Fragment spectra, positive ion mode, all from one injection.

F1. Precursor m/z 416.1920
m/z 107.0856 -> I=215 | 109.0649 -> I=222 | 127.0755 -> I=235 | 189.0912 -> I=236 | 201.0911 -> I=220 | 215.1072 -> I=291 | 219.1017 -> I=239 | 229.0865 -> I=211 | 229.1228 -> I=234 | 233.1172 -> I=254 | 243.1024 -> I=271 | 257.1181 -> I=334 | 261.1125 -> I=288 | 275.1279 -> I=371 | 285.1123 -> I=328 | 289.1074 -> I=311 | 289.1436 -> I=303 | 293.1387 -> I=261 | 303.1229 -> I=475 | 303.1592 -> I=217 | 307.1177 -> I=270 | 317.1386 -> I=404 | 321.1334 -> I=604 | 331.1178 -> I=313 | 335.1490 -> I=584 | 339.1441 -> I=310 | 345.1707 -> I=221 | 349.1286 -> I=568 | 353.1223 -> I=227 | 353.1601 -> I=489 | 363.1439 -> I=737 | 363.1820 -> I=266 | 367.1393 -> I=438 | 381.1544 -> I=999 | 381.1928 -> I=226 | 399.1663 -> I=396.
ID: Ion C19H30NO9+, likely [M+NH4]+ of C19H26O9; structure open. It comes off at 335 s.
Fragment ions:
  399.1663 = C19H27O9+ (loss of NH3)
  381.1544 = C19H25O8+ (loss of H2O + NH3)
  367.1393 = C18H23O8+ (loss of CH7NO)
  363.1439 = C19H23O7+ (loss of 2 H2O + NH3)
  353.1601 = C18H25O7+ (loss of CH5NO2)
  349.1286 = C18H21O7+ (loss of CH9NO2)
  339.1441 = C17H23O7+ (loss of C2H7NO2)
  335.1490 = C18H23O6+ (loss of CH7NO3)
  331.1178 = C18H19O6+ (loss of CH11NO3)
  321.1334 = C17H21O6+ (loss of C2H9NO3)
  317.1386 = C18H21O5+ (loss of CH9NO4)
  307.1177 = C16H19O6+
  303.1592 = C18H23O4+
  303.1229 = C17H19O5+
  293.1387 = C16H21O5+
  289.1436 = C17H21O4+
  289.1074 = C16H17O5+
  285.1123 = C17H17O4+
  275.1279 = C16H19O4+
  257.1181 = C16H17O3+
  233.1172 = C14H17O3+
  219.1017 = C13H15O3+
  215.1072 = C14H15O2+
  201.0911 = C13H13O2+
  189.0912 = C12H13O2+
  127.0755 = C7H11O2+
  109.0649 = C7H9O+
  107.0856 = C8H11+

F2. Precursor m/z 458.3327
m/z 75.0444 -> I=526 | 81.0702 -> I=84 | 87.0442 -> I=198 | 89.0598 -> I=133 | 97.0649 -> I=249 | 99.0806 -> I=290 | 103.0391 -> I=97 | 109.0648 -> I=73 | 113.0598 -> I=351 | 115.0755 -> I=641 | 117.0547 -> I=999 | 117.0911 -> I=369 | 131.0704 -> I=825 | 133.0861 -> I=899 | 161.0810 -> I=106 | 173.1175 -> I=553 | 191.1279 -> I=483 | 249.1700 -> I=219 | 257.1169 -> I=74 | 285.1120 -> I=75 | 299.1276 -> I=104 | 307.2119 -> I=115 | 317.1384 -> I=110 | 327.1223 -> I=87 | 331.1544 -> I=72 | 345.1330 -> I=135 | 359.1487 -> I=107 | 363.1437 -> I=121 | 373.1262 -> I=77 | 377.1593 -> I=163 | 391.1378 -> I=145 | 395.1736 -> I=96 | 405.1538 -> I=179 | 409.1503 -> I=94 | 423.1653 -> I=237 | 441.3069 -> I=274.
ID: Ion C21H48NO9+, likely [M+NH4]+ of C21H44O9; structure open. It comes off at 338 s.
Fragment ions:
  441.3069 = C21H45O9+ (loss of NH3)
  249.1700 = C12H25O5+
  191.1279 = C9H19O4+
  173.1175 = C9H17O3+
  161.0810 = C7H13O4+
  133.0861 = C6H13O3+
  131.0704 = C6H11O3+
  117.0911 = C6H13O2+
  117.0547 = C5H9O3+
  115.0755 = C6H11O2+
  113.0598 = C6H9O2+
  109.0648 = C7H9O+
  103.0391 = C4H7O3+
  99.0806 = C6H11O+
  97.0649 = C6H9O+
  89.0598 = C4H9O2+
  87.0442 = C4H7O2+
  81.0702 = C6H9+
  75.0444 = C3H7O2+

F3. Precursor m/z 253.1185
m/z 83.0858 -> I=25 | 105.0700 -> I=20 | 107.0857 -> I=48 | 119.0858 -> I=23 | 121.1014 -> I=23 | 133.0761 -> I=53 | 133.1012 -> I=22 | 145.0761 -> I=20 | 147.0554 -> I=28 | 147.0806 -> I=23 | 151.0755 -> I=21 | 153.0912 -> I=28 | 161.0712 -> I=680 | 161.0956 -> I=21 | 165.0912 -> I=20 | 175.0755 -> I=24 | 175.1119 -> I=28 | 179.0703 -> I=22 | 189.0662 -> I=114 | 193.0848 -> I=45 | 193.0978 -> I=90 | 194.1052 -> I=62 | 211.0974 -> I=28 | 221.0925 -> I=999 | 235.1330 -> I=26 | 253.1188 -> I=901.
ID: Ion C12H17N2O4+, likely [M+H]+ of C12H16N2O4; structure open. It comes off at 336 s.
Candidates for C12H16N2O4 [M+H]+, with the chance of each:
  methyl 3-[5-(3-methoxy-3-oxopropyl)pyrazin-2-yl]propanoate, COC(=O)CCc1cnc(CCC(=O)OC)cn1 0.11
  not listed 0.89
Fragment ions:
  253.1188 = C12H17N2O4+ (precursor)
  221.0925 = C11H13N2O3+ (loss of CH4O)
  193.0978 = C10H13N2O2+ (loss of C2H4O2)
  189.0662 = C10H9N2O2+ (loss of C2H8O2)
  161.0712 = C9H9N2O+ (loss of C3H8O3)
  133.0761 = C8H9N2+
  107.0857 = C8H11+

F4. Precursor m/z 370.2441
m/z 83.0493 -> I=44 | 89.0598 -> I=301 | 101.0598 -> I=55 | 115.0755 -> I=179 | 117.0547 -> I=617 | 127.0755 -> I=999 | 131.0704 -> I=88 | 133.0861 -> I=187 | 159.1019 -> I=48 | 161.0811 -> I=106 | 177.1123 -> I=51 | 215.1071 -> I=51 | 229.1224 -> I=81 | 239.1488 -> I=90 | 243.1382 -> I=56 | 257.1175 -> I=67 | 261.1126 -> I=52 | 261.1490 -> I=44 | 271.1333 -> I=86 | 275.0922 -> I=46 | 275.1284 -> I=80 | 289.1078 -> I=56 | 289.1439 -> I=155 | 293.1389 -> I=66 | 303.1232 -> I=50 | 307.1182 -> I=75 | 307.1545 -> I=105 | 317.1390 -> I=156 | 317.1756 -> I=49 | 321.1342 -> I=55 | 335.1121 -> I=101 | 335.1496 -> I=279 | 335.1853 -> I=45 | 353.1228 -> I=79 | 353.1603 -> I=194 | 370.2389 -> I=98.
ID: Ion C16H36NO8+, likely [M+NH4]+ of C16H32O8; structure open. It comes off at 324 s.
Fragment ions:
  239.1488 = C10H23O6+
  177.1123 = C8H17O4+
  161.0811 = C7H13O4+
  159.1019 = C8H15O3+
  133.0861 = C6H13O3+
  131.0704 = C6H11O3+
  127.0755 = C7H11O2+
  117.0547 = C5H9O3+
  115.0755 = C6H11O2+
  101.0598 = C5H9O2+
  89.0598 = C4H9O2+
  83.0493 = C5H7O+

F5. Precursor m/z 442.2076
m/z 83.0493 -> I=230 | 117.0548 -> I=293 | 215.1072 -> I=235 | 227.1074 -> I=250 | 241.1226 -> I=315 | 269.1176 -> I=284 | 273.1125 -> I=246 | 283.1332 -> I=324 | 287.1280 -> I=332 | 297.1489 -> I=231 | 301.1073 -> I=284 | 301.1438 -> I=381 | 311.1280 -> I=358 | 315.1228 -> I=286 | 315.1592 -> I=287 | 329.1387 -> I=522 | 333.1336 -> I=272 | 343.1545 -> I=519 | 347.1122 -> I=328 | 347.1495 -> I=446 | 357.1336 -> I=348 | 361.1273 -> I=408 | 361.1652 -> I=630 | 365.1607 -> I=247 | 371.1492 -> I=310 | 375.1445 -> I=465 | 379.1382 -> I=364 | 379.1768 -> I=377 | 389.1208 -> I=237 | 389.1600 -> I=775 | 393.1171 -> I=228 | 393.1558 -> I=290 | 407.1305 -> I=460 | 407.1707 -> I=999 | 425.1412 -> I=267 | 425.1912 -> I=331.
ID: Ion C21H32NO9+, likely [M+NH4]+ of C21H28O9; structure open. It comes off at 325 s.
Fragment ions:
  407.1707 = C21H27O8+ (loss of H2O + NH3)
  393.1558 = C20H25O8+ (loss of CH7NO)
  389.1600 = C21H25O7+ (loss of 2 H2O + NH3)
  379.1382 = C19H23O8+ (loss of C2H9NO)
  375.1445 = C20H23O7+ (loss of CH9NO2)
  371.1492 = C21H23O6+ (loss of H9NO3)
  365.1607 = C19H25O7+ (loss of C2H7NO2)
  361.1652 = C20H25O6+ (loss of CH7NO3)
  357.1336 = C20H21O6+ (loss of CH11NO3)
  347.1495 = C19H23O6+ (loss of C2H9NO3)
  347.1122 = C18H19O7+ (loss of C3H13NO2)
  343.1545 = C20H23O5+ (loss of CH9NO4)
  333.1336 = C18H21O6+
  329.1387 = C19H21O5+
  315.1592 = C19H23O4+
  315.1228 = C18H19O5+
  311.1280 = C19H19O4+
  301.1438 = C18H21O4+
  297.1489 = C19H21O3+
  283.1332 = C18H19O3+
  241.1226 = C16H17O2+
  227.1074 = C15H15O2+
  215.1072 = C14H15O2+
  117.0548 = C5H9O3+
  83.0493 = C5H7O+

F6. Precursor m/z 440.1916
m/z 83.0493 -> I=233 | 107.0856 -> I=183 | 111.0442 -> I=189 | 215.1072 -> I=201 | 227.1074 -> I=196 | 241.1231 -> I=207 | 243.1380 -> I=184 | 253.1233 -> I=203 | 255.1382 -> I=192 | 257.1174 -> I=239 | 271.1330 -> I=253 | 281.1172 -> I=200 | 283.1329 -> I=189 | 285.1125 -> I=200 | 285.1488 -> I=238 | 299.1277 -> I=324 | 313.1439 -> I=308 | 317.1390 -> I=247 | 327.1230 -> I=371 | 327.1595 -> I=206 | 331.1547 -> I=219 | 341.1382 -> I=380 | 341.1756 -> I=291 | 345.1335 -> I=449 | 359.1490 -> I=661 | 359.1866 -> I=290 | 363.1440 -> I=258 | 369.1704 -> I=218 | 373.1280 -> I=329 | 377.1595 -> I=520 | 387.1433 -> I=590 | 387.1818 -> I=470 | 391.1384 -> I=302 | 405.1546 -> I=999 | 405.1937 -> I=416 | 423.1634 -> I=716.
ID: Ion C21H30NO9+, likely [M+NH4]+ of C21H26O9; structure open. It comes off at 337 s.
Fragment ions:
  405.1546 = C21H25O8+ (loss of H2O + NH3)
  391.1384 = C20H23O8+ (loss of CH7NO)
  387.1433 = C21H23O7+ (loss of 2 H2O + NH3)
  377.1595 = C20H25O7+ (loss of CH5NO2)
  373.1280 = C20H21O7+ (loss of CH9NO2)
  363.1440 = C19H23O7+ (loss of C2H7NO2)
  359.1490 = C20H23O6+ (loss of CH7NO3)
  345.1335 = C19H21O6+ (loss of C2H9NO3)
  341.1382 = C20H21O5+ (loss of CH9NO4)
  331.1547 = C19H23O5+
  327.1595 = C20H23O4+
  327.1230 = C19H19O5+
  317.1390 = C18H21O5+
  313.1439 = C19H21O4+
  299.1277 = C18H19O4+
  285.1488 = C18H21O3+
  283.1329 = C18H19O3+
  281.1172 = C18H17O3+
  271.1330 = C17H19O3+
  257.1174 = C16H17O3+
  255.1382 = C17H19O2+
  243.1380 = C16H19O2+
  241.1231 = C16H17O2+
  227.1074 = C15H15O2+
  215.1072 = C14H15O2+
  111.0442 = C6H7O2+
  107.0856 = C8H11+
  83.0493 = C5H7O+

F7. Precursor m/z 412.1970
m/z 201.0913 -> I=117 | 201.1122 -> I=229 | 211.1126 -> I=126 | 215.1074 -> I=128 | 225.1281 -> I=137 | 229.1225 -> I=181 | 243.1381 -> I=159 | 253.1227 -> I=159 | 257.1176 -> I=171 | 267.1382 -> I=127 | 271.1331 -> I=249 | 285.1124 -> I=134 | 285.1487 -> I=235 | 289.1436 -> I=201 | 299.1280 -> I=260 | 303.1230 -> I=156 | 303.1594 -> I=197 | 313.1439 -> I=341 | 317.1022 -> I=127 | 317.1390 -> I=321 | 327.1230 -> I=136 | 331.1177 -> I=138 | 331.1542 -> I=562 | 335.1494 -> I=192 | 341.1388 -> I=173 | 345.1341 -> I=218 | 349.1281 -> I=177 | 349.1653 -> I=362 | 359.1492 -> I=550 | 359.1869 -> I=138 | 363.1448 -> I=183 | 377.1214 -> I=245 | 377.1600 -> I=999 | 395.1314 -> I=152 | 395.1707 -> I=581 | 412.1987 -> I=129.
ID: Ion C20H30NO8+, likely [M+NH4]+ of C20H26O8; structure open. It comes off at 334 s.
Fragment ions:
  412.1987 = C20H30NO8+ (precursor)
  395.1707 = C20H27O8+ (loss of NH3)
  377.1600 = C20H25O7+ (loss of H2O + NH3)
  363.1448 = C19H23O7+ (loss of CH7NO)
  359.1492 = C20H23O6+ (loss of 2 H2O + NH3)
  349.1653 = C19H25O6+ (loss of CH5NO2)
  349.1281 = C18H21O7+ (loss of C2H9NO)
  345.1341 = C19H21O6+ (loss of CH9NO2)
  341.1388 = C20H21O5+ (loss of H9NO3)
  335.1494 = C18H23O6+ (loss of C2H7NO2)
  331.1542 = C19H23O5+ (loss of CH7NO3)
  331.1177 = C18H19O6+ (loss of C2H11NO2)
  327.1230 = C19H19O5+ (loss of CH11NO3)
  317.1390 = C18H21O5+ (loss of C2H9NO3)
  317.1022 = C17H17O6+ (loss of C3H13NO2)
  313.1439 = C19H21O4+ (loss of CH9NO4)
  303.1594 = C18H23O4+
  303.1230 = C17H19O5+
  299.1280 = C18H19O4+
  289.1436 = C17H21O4+
  285.1487 = C18H21O3+
  285.1124 = C17H17O4+
  271.1331 = C17H19O3+
  267.1382 = C18H19O2+
  253.1227 = C17H17O2+
  243.1381 = C16H19O2+
  229.1225 = C15H17O2+
  225.1281 = C16H17O+
  215.1074 = C14H15O2+
  211.1126 = C15H15O+
  201.1122 = C10H17O4+
  201.0913 = C13H13O2+

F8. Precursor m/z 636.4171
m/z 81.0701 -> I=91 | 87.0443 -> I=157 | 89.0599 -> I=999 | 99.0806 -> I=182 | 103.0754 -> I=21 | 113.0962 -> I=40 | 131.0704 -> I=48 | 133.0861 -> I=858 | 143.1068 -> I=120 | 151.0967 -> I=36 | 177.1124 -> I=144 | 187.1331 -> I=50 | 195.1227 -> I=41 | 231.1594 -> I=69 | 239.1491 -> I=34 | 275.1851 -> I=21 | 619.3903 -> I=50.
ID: Ion C28H62NO14+, likely [M+NH4]+ of C28H58O14; structure open. It comes off at 324 s.
Fragment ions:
  619.3903 = C28H59O14+ (loss of NH3)
  231.1594 = C12H23O4+
  195.1227 = C8H19O5+
  187.1331 = C10H19O3+
  177.1124 = C8H17O4+
  143.1068 = C8H15O2+
  133.0861 = C6H13O3+
  131.0704 = C6H11O3+
  113.0962 = C7H13O+
  99.0806 = C6H11O+
  89.0599 = C4H9O2+
  87.0443 = C4H7O2+
  81.0701 = C6H9+

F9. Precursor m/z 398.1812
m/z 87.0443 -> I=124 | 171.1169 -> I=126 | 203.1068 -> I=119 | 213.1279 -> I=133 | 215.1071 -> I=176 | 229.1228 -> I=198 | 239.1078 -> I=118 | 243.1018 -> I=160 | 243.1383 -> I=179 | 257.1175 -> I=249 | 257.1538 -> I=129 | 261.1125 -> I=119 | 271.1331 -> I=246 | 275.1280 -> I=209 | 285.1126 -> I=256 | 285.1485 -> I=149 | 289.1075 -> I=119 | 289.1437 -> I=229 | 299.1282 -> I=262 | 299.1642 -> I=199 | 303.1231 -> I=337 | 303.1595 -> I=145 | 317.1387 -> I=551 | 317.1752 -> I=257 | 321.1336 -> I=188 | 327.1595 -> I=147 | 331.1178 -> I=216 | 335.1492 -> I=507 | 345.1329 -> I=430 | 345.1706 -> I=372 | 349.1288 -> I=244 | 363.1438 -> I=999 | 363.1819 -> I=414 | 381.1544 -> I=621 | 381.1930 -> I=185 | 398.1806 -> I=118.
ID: Ion C19H28NO8+, likely [M+NH4]+ of C19H24O8; structure open. It comes off at 335 s.
Fragment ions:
  398.1806 = C19H28NO8+ (precursor)
  381.1544 = C19H25O8+ (loss of NH3)
  363.1438 = C19H23O7+ (loss of H2O + NH3)
  349.1288 = C18H21O7+ (loss of CH7NO)
  345.1329 = C19H21O6+ (loss of 2 H2O + NH3)
  335.1492 = C18H23O6+ (loss of CH5NO2)
  331.1178 = C18H19O6+ (loss of CH9NO2)
  321.1336 = C17H21O6+ (loss of C2H7NO2)
  317.1387 = C18H21O5+ (loss of CH7NO3)
  303.1595 = C18H23O4+ (loss of CH5NO4)
  303.1231 = C17H19O5+ (loss of C2H9NO3)
  299.1282 = C18H19O4+ (loss of CH9NO4)
  289.1437 = C17H21O4+
  289.1075 = C16H17O5+
  285.1485 = C18H21O3+
  285.1126 = C17H17O4+
  275.1280 = C16H19O4+
  271.1331 = C17H19O3+
  261.1125 = C15H17O4+
  257.1538 = C17H21O2+
  257.1175 = C16H17O3+
  243.1383 = C16H19O2+
  239.1078 = C16H15O2+
  229.1228 = C15H17O2+
  215.1071 = C14H15O2+
  213.1279 = C15H17O+
  203.1068 = C13H15O2+
  171.1169 = C13H15+
  87.0443 = C4H7O2+

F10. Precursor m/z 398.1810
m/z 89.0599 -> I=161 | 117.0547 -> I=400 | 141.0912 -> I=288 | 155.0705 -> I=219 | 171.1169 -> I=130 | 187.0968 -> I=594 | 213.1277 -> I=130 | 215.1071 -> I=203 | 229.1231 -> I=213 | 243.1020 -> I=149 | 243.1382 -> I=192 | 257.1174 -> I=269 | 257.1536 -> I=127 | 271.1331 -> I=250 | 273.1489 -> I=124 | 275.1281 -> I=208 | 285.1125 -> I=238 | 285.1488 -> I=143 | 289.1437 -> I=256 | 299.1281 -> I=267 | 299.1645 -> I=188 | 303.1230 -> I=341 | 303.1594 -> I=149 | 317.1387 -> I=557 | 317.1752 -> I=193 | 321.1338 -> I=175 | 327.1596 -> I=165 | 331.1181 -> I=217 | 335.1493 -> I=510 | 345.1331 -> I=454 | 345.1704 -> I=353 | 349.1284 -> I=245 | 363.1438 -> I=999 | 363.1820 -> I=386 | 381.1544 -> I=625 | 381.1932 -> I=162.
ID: Ion C19H28NO8+, likely [M+NH4]+ of C19H24O8; structure open. It comes off at 329 s.
Fragment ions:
  381.1544 = C19H25O8+ (loss of NH3)
  363.1438 = C19H23O7+ (loss of H2O + NH3)
  349.1284 = C18H21O7+ (loss of CH7NO)
  345.1331 = C19H21O6+ (loss of 2 H2O + NH3)
  335.1493 = C18H23O6+ (loss of CH5NO2)
  331.1181 = C18H19O6+ (loss of CH9NO2)
  321.1338 = C17H21O6+ (loss of C2H7NO2)
  317.1387 = C18H21O5+ (loss of CH7NO3)
  303.1594 = C18H23O4+ (loss of CH5NO4)
  303.1230 = C17H19O5+ (loss of C2H9NO3)
  299.1281 = C18H19O4+ (loss of CH9NO4)
  289.1437 = C17H21O4+
  285.1488 = C18H21O3+
  285.1125 = C17H17O4+
  275.1281 = C16H19O4+
  273.1489 = C17H21O3+
  271.1331 = C17H19O3+
  257.1536 = C17H21O2+
  257.1174 = C16H17O3+
  243.1382 = C16H19O2+
  229.1231 = C15H17O2+
  215.1071 = C14H15O2+
  213.1277 = C15H17O+
  187.0968 = C9H15O4+
  171.1169 = C13H15+
  155.0705 = C8H11O3+
  141.0912 = C8H13O2+
  117.0547 = C5H9O3+
  89.0599 = C4H9O2+

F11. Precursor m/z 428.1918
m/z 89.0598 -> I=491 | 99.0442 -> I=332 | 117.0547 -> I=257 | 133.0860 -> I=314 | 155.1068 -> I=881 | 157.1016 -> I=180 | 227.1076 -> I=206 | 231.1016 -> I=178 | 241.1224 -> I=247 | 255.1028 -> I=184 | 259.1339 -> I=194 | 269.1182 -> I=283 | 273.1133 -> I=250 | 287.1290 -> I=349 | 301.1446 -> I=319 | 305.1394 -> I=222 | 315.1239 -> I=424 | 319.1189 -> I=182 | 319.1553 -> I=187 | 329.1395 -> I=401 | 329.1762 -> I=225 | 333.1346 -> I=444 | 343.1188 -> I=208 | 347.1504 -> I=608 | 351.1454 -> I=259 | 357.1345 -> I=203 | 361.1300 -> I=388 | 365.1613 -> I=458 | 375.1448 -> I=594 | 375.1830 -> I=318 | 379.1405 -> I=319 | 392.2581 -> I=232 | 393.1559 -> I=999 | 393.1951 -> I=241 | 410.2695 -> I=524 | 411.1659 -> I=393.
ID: Ion C20H30NO9+, likely [M+NH4]+ of C20H26O9; structure open. It comes off at 325 s.
Fragment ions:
  411.1659 = C20H27O9+ (loss of NH3)
  393.1559 = C20H25O8+ (loss of H2O + NH3)
  375.1448 = C20H23O7+ (loss of 2 H2O + NH3)
  357.1345 = C20H21O6+ (loss of H9NO3)
  343.1188 = C19H19O6+ (loss of CH11NO3)
  333.1346 = C18H21O6+ (loss of C2H9NO3)
  329.1395 = C19H21O5+ (loss of CH9NO4)
  319.1189 = C17H19O6+
  315.1239 = C18H19O5+
  305.1394 = C17H21O5+
  301.1446 = C18H21O4+
  287.1290 = C17H19O4+
  269.1182 = C17H17O3+
  259.1339 = C16H19O3+
  231.1016 = C14H15O3+
  227.1076 = C15H15O2+
  157.1016 = C12H13+
  155.1068 = C9H15O2+
  133.0860 = C6H13O3+
  117.0547 = C5H9O3+
  99.0442 = C5H7O2+
  89.0598 = C4H9O2+

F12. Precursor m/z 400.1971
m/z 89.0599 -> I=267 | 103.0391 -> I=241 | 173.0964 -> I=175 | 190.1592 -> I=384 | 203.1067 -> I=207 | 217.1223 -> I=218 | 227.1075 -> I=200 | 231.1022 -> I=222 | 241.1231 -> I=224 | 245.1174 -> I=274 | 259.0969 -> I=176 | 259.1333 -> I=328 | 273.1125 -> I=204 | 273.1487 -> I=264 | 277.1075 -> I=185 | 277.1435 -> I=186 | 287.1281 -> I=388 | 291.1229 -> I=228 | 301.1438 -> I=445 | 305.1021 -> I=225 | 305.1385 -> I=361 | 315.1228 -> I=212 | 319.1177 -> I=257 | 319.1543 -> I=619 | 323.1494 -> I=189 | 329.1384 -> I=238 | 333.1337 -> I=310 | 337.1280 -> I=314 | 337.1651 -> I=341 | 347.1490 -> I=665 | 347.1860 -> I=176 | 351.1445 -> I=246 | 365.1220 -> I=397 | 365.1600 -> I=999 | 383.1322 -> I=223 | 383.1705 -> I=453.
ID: Ion formula C19H30NO8+; adduct and structure open. It comes off at 325 s.
Fragment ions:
  383.1705 = C19H27O8+ (loss of NH3)
  365.1600 = C19H25O7+ (loss of H2O + NH3)
  351.1445 = C18H23O7+ (loss of CH7NO)
  347.1490 = C19H23O6+ (loss of 2 H2O + NH3)
  337.1651 = C18H25O6+ (loss of CH5NO2)
  337.1280 = C17H21O7+ (loss of C2H9NO)
  333.1337 = C18H21O6+ (loss of CH9NO2)
  329.1384 = C19H21O5+ (loss of H9NO3)
  323.1494 = C17H23O6+ (loss of C2H7NO2)
  319.1543 = C18H23O5+ (loss of CH7NO3)
  319.1177 = C17H19O6+ (loss of C2H11NO2)
  315.1228 = C18H19O5+ (loss of CH11NO3)
  305.1385 = C17H21O5+ (loss of C2H9NO3)
  305.1021 = C16H17O6+ (loss of C3H13NO2)
  301.1438 = C18H21O4+ (loss of CH9NO4)
  291.1229 = C16H19O5+
  287.1281 = C17H19O4+
  277.1435 = C16H21O4+
  273.1487 = C17H21O3+
  273.1125 = C16H17O4+
  259.1333 = C16H19O3+
  241.1231 = C16H17O2+
  217.1223 = C14H17O2+
  203.1067 = C13H15O2+
  190.1592 = C13H20N+
  173.0964 = C12H13O+
  103.0391 = C4H7O3+
  89.0599 = C4H9O2+

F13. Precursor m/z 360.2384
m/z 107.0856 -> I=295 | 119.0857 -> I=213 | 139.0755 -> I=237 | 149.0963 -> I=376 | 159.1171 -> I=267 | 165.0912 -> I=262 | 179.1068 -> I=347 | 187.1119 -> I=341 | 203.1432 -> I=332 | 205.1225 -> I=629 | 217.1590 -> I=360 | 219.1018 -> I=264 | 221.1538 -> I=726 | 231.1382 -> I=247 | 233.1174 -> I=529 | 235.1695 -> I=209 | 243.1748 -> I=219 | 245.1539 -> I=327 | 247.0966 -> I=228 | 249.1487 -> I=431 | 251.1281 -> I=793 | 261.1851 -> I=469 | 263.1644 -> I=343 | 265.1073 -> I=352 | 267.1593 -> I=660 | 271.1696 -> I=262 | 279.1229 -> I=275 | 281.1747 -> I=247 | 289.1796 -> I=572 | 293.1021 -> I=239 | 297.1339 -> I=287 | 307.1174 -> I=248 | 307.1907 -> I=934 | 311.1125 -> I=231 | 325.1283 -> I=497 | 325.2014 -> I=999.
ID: Ion C18H34NO6+, likely [M+NH4]+ of C18H30O6; structure open. It comes off at 324 s.
Fragment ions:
  325.2014 = C18H29O5+ (loss of H2O + NH3)
  307.1907 = C18H27O4+ (loss of 2 H2O + NH3)
  289.1796 = C18H25O3+ (loss of H9NO3)
  281.1747 = C16H25O4+ (loss of C2H9NO2)
  271.1696 = C18H23O2+ (loss of H11NO4)
  267.1593 = C15H23O4+ (loss of C3H11NO2)
  263.1644 = C16H23O3+ (loss of C2H11NO3)
  261.1851 = C17H25O2+ (loss of CH9NO4)
  249.1487 = C15H21O3+
  245.1539 = C16H21O2+
  243.1748 = C17H23O+
  235.1695 = C15H23O2+
  231.1382 = C15H19O2+
  217.1590 = C15H21O+
  187.1119 = C13H15O+
  179.1068 = C11H15O2+
  165.0912 = C10H13O2+
  159.1171 = C12H15+
  149.0963 = C10H13O+
  139.0755 = C8H11O2+
  119.0857 = C9H11+
  107.0856 = C8H11+

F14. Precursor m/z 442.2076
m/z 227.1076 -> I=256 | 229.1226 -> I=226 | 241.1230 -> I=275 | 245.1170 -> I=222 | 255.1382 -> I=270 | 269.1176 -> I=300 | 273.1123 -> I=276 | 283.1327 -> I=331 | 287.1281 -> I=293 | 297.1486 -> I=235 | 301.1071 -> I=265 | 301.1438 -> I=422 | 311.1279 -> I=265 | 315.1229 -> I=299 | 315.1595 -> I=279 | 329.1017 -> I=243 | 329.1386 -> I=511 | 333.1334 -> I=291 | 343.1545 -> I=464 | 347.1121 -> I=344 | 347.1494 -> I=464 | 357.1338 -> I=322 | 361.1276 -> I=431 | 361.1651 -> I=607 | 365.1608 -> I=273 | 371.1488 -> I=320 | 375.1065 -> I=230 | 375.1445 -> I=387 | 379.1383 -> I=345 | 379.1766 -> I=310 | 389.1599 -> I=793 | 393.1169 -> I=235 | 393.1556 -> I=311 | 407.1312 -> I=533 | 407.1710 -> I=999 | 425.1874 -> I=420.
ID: Ion C21H32NO9+, likely [M+NH4]+ of C21H28O9; structure open. It comes off at 331 s.
Fragment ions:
  407.1710 = C21H27O8+ (loss of H2O + NH3)
  393.1556 = C20H25O8+ (loss of CH7NO)
  389.1599 = C21H25O7+ (loss of 2 H2O + NH3)
  379.1766 = C20H27O7+ (loss of CH5NO2)
  379.1383 = C19H23O8+ (loss of C2H9NO)
  375.1445 = C20H23O7+ (loss of CH9NO2)
  371.1488 = C21H23O6+ (loss of H9NO3)
  365.1608 = C19H25O7+ (loss of C2H7NO2)
  361.1651 = C20H25O6+ (loss of CH7NO3)
  361.1276 = C19H21O7+ (loss of C2H11NO2)
  357.1338 = C20H21O6+ (loss of CH11NO3)
  347.1494 = C19H23O6+ (loss of C2H9NO3)
  347.1121 = C18H19O7+ (loss of C3H13NO2)
  343.1545 = C20H23O5+ (loss of CH9NO4)
  333.1334 = C18H21O6+
  329.1386 = C19H21O5+
  329.1017 = C18H17O6+
  315.1595 = C19H23O4+
  315.1229 = C18H19O5+
  311.1279 = C19H19O4+
  301.1438 = C18H21O4+
  297.1486 = C19H21O3+
  283.1327 = C18H19O3+
  245.1170 = C15H17O3+
  241.1230 = C16H17O2+
  229.1226 = C15H17O2+
  227.1076 = C15H15O2+

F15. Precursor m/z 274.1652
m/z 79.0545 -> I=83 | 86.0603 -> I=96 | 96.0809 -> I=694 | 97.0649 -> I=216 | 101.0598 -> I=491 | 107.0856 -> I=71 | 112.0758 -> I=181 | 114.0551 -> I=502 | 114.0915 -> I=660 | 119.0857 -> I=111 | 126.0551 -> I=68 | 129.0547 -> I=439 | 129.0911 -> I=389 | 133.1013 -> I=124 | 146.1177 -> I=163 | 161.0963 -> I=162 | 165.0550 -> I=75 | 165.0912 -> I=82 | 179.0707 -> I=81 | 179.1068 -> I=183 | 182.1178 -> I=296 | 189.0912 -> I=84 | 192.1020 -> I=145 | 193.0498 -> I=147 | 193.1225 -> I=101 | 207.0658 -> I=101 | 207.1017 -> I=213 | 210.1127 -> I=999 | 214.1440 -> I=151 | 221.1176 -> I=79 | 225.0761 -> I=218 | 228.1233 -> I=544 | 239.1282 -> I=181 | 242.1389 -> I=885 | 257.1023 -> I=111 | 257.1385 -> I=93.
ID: Ion formula C13H24NO5+; adduct and structure open. Likely class: Fatty Acyls. It comes off at 332 s.
Fragment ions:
  257.1385 = C13H21O5+ (loss of NH3)
  242.1389 = C12H20NO4+ (loss of CH4O)
  239.1282 = C13H19O4+ (loss of H2O + NH3)
  228.1233 = C11H18NO4+ (loss of C2H6O)
  221.1176 = C13H17O3+ (loss of 2 H2O + NH3)
  214.1440 = C11H20NO3+ (loss of C2H4O2)
  210.1127 = C11H16NO3+ (loss of C2H8O2)
  207.1017 = C12H15O3+ (loss of CH9NO2)
  193.1225 = C12H17O2+ (loss of CH7NO3)
  192.1020 = C11H14NO2+ (loss of C2H10O3)
  189.0912 = C12H13O2+ (loss of CH11NO3)
  182.1178 = C10H16NO2+ (loss of C3H8O3)
  179.1068 = C11H15O2+ (loss of C2H9NO3)
  179.0707 = C10H11O3+ (loss of C3H13NO2)
  165.0912 = C10H13O2+
  161.0963 = C11H13O+
  146.1177 = C7H16NO2+
  133.1013 = C10H13+
  129.0911 = C7H13O2+
  129.0547 = C6H9O3+
  126.0551 = C6H8NO2+
  119.0857 = C9H11+
  114.0915 = C6H12NO+
  114.0551 = C5H8NO2+
  112.0758 = C6H10NO+
  107.0856 = C8H11+
  101.0598 = C5H9O2+
  97.0649 = C6H9O+
  96.0809 = C6H10N+
  86.0603 = C4H8NO+
  79.0545 = C6H7+

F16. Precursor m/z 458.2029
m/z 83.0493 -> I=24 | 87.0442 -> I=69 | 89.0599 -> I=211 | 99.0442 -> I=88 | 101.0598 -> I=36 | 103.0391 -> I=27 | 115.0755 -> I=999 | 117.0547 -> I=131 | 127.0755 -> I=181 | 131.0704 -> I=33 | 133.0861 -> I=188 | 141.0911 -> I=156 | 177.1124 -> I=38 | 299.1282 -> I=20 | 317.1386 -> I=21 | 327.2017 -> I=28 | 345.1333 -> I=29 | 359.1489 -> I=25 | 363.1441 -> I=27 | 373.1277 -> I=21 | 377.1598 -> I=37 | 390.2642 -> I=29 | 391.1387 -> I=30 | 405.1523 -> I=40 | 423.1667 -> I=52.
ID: Ion C21H32NO10+, likely [M+NH4]+ of C21H28O10; structure open. It comes off at 329 s.
Fragment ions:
  141.0911 = C8H13O2+
  133.0861 = C6H13O3+
  127.0755 = C7H11O2+
  117.0547 = C5H9O3+
  115.0755 = C6H11O2+
  99.0442 = C5H7O2+
  89.0599 = C4H9O2+
  87.0442 = C4H7O2+

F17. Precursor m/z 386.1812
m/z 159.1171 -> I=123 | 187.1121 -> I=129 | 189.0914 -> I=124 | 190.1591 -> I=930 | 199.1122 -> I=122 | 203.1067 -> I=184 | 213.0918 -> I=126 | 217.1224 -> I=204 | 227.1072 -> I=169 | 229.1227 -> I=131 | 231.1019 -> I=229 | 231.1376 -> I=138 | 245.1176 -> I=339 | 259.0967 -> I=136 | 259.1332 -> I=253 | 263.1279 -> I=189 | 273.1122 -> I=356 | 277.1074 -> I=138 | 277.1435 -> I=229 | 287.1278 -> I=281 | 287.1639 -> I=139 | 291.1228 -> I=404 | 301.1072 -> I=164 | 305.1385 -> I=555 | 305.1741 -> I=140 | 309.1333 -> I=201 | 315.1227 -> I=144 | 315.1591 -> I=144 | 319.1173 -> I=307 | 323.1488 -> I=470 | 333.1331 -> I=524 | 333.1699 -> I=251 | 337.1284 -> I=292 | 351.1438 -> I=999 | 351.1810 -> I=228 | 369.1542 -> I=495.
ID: Ion formula C18H28NO8+; adduct and structure open. It comes off at 330 s.
Fragment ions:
  369.1542 = C18H25O8+ (loss of NH3)
  351.1438 = C18H23O7+ (loss of H2O + NH3)
  337.1284 = C17H21O7+ (loss of CH7NO)
  333.1331 = C18H21O6+ (loss of 2 H2O + NH3)
  323.1488 = C17H23O6+ (loss of CH5NO2)
  319.1173 = C17H19O6+ (loss of CH9NO2)
  315.1227 = C18H19O5+ (loss of H9NO3)
  309.1333 = C16H21O6+ (loss of C2H7NO2)
  305.1385 = C17H21O5+ (loss of CH7NO3)
  301.1072 = C17H17O5+ (loss of CH11NO3)
  291.1228 = C16H19O5+ (loss of C2H9NO3)
  287.1278 = C17H19O4+ (loss of CH9NO4)
  277.1435 = C16H21O4+
  277.1074 = C15H17O5+
  273.1122 = C16H17O4+
  263.1279 = C15H19O4+
  259.1332 = C16H19O3+
  259.0967 = C15H15O4+
  245.1176 = C15H17O3+
  231.1376 = C15H19O2+
  229.1227 = C15H17O2+
  227.1072 = C15H15O2+
  217.1224 = C14H17O2+
  203.1067 = C13H15O2+
  199.1122 = C14H15O+
  190.1591 = C13H20N+
  189.0914 = C12H13O2+
  187.1121 = C13H15O+
  159.1171 = C12H15+

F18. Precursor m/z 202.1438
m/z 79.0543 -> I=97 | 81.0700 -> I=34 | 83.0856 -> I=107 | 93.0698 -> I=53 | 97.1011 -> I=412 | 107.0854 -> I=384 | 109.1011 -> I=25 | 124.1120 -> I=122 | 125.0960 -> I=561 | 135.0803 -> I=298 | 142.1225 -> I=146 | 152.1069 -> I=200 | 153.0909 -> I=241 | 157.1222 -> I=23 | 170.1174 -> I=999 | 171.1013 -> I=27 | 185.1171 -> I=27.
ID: Ion C10H20NO3+, likely [M+H]+ of C10H19NO3; structure open. Likely class: Fatty Acyls. It comes off at 326 s.
Candidates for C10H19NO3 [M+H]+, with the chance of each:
  methyl 9-amino-9-oxononanoate, COC(=O)CCCCCCCC(N)=O 0.42
  10-amino-10-oxodecanoic acid, NC(=O)CCCCCCCCC(=O)O 0.03
  8-amino-3,6-dimethyl-8-oxooctanoic acid, CC(CCC(C)CC(=O)O)CC(N)=O 0.03
  not listed 0.52
Fragment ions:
  170.1174 = C9H16NO2+ (loss of CH4O)
  153.0909 = C9H13O2+ (loss of CH7NO)
  152.1069 = C9H14NO+ (loss of CH6O2)
  142.1225 = C8H16NO+ (loss of C2H4O2)
  135.0803 = C9H11O+ (loss of CH9NO2)
  125.0960 = C8H13O+ (loss of C2H7NO2)
  124.1120 = C8H14N+ (loss of C2H6O3)
  107.0854 = C8H11+ (loss of C2H9NO3)
  97.1011 = C7H13+
  93.0698 = C7H9+
  83.0856 = C6H11+
  79.0543 = C6H7+

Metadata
Source given for the study: Ocean Environmental Samples
Acquired on: Q Exactive
This injection: method: Q Exactive
Study: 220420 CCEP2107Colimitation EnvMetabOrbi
